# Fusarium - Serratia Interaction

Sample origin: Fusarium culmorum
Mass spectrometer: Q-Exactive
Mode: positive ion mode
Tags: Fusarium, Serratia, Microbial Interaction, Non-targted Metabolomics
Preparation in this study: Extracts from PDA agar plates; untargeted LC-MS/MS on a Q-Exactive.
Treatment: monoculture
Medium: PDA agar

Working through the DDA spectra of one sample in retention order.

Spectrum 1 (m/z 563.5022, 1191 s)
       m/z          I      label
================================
    79.054         35    C6H7+
    81.070        399    C6H9+
    83.086        255   C6H11+
    85.101        159   C6H13+
    93.070         42    C7H9+
    95.086        458   C7H11+
    97.101        143   C7H13+
   107.085         83   C8H11+
   109.101        216   C8H13+
   111.117         27   C8H15+
   121.101        109   C9H13+
   123.117         99   C9H15+
   135.117        111  C10H15+
   137.133         47  C10H17+
   149.133         41  C11H17+
   201.868         26
   239.237         96 C16H31O+
   251.237         36 C17H31O+
   274.950         25
   522.366        246
   557.065         29
   563.503        999 C36H67O4+ precursor
Interpretation: Ion C36H67O4+, likely [M+H-H2O]+ of C36H68O5; structure open. Class: Glycerolipids. (p = 0.91)

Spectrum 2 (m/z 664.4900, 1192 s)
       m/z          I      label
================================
    81.070        119    C6H9+
    83.086         41   C6H11+
    85.101        100   C6H13+
    95.086        239   C7H11+
   109.101        135   C8H13+
   123.117         65   C9H15+
   523.473        999 C33H63O4+
Interpretation: [M+H]+ of PE 30:0, C35H70NO8P (rule-based lipid annotation).

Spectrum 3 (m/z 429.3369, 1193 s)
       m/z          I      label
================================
    81.070        394    C6H9+
    83.086        292   C6H11+
    93.070        187    C7H9+
    95.086        183   C7H11+
   107.085        350   C8H11+
   109.101        206   C8H13+
   121.101        234   C9H13+
   123.117         74   C9H15+
   133.100        111  C10H13+
   147.117        178  C11H15+
   149.133         85  C11H17+
   159.117         78  C12H15+
   161.133        192  C12H17+
   173.096        168 C12H13O+
   175.112        224 C12H15O+
   177.128        211 C12H17O+
   187.112         87 C13H15O+
   191.107        219 C12H15O2+
   269.190        167 C19H25O+
   393.316        442 C28H41O+ (2 H2O lost)
   411.325        398 C28H43O2+ (H2O lost)
   429.337        999 C28H45O3+ precursor
Interpretation: The ion is C28H45O3+. Another ion of the same compound would help confirm this. (p = 0.95)

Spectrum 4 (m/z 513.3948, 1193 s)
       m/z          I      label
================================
    81.070        122    C6H9+
    83.086        252   C6H11+
    95.086        212   C7H11+
    97.101        130   C7H13+
   107.086        225   C8H11+
   109.101        151   C8H13+
   121.101        181   C9H13+
   123.117        126   C9H15+
   133.101         95  C10H13+
   147.117         99  C11H15+
   163.148        202  C12H19+
   175.112        111 C12H15O+
   257.189        111 C18H25O+
   299.236        102 C21H31O+
   329.247        115 C22H33O2+
   355.261         96
   357.278        184 C24H37O2+
   369.279        584 C25H37O2+
   371.296        206 C25H39O2+
   383.295        462 C26H39O2+
   435.364        141 C31H47O+ (C2H6O3 lost)
   453.373        999 C31H49O2+ (C2H4O2 lost)
Interpretation: The ion is C33H53O4+. (p = 0.99)

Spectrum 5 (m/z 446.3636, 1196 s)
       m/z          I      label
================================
    81.070         64    C6H9+
    83.086        611   C6H11+
   121.101         74   C9H13+
   125.133        476   C9H17+
   135.117         58  C10H15+
   147.117        217  C11H15+
   149.133         86  C11H17+
   157.101         82  C12H13+
   215.142         72
   239.181         67
   267.174         62
   269.191        222
   285.185         57
   287.201         74 C19H27O2+
   295.242         69
   303.772         65
   323.236         77
   365.321        418 C27H41+ (CH7NO3 lost)
   383.331        195 C27H43O+ (CH5NO2 lost)
   393.316        545 C28H41O+ (2 H2O + NH3 lost)
   411.325        999 C28H43O2+ (H2O + NH3 lost)
   428.775         61
Interpretation: Ion C28H48NO3+, likely [M+NH4]+ of C28H44O3; structure open. (p = 0.98).
Structure candidates for C28H44O3 [M+NH4]+, most likely first: Ananstrep C, CC(C)C(C)C=CC(C)C1CCC2C3=C(CCC21C)C1(C)CCC(O)CC12OC2C3O: 8% | 3beta,5alpha-dihydroxyergosta-7,22-dien-6-one, CC(C)C(C)C=CC(C)C1CCC2C3=CC(=O)C4(O)CC(O)CCC4(C)C3CCC21C: 7% | CC(C)C(C)C=CC(C)C1C(O)(O)CC2C3=CC=C4CC(O)CCC4(C)C3CCC21C: 4% | something else: 81%

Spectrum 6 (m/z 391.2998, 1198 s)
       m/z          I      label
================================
    81.070         44    C6H9+
    83.086        555   C6H11+
    95.086        154   C7H11+
   107.086         54   C8H11+
   110.045         44
   125.133         63   C9H17+
   149.023        361
   157.101         43  C12H13+
   171.082         55
   173.096        353 C12H13O+
   184.072         44
   229.160         43 C16H21O+
   232.124         64
   247.149        510  C19H19+
   248.158         62
   249.164        339  C19H21+
   265.159        150 C19H21O+
   266.166        178 C19H22O+•
   267.174        999 C19H23O+
   359.742         47
   373.289        181 C28H37+ (H2O lost)
   391.298        373 C28H39O+ precursor
Interpretation: Tentative composition C28H39O+. Another ion of the same compound would help confirm this. (p = 0.80)

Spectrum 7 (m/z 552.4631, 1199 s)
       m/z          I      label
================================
    81.070        189    C6H9+
    95.086        322   C7H11+
    97.065         79   C6H9O+
   107.086        104   C8H11+
   109.101        125   C8H13+
   119.086         54   C9H11+
   121.101         87   C9H13+
   123.080        313  C8H11O+
   123.117        118   C9H15+
   125.096         57  C8H13O+
   135.117        287  C10H15+
   141.091        999 C8H13O2+
   145.101         71  C11H13+
   159.117        110  C12H15+
   161.133         99  C12H17+
   173.133         59  C13H17+
   191.179         62  C14H23+
   201.164        323  C15H21+
   219.175        249 C15H23O+
   237.185         54 C15H25O2+
   421.331        316 C26H45O4+
   499.414         75 C33H55O3+ (2 H2O + NH3 lost)
Interpretation: Ion C33H62NO5+, likely [M+NH4]+ of C33H58O5; structure open. (p = 0.98)

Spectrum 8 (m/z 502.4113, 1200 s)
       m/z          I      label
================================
    81.070        129    C6H9+
    83.086         51   C6H11+
    85.101         90   C6H13+
    95.086        220   C7H11+
   109.101        700   C8H13+
   119.086        148   C9H11+
   123.117         48   C9H15+
   137.096         40  C9H13O+
   155.107        140 C9H15O2+
   161.133         41  C12H17+
   173.117        264 C9H17O3+
   203.180         78  C15H23+
   229.144        901 C12H21O4+
   313.273        999 C19H37O3+
   467.373        588 C28H51O5+ (H2O + NH3 lost)
Interpretation: Tentative composition C28H56NO6+.
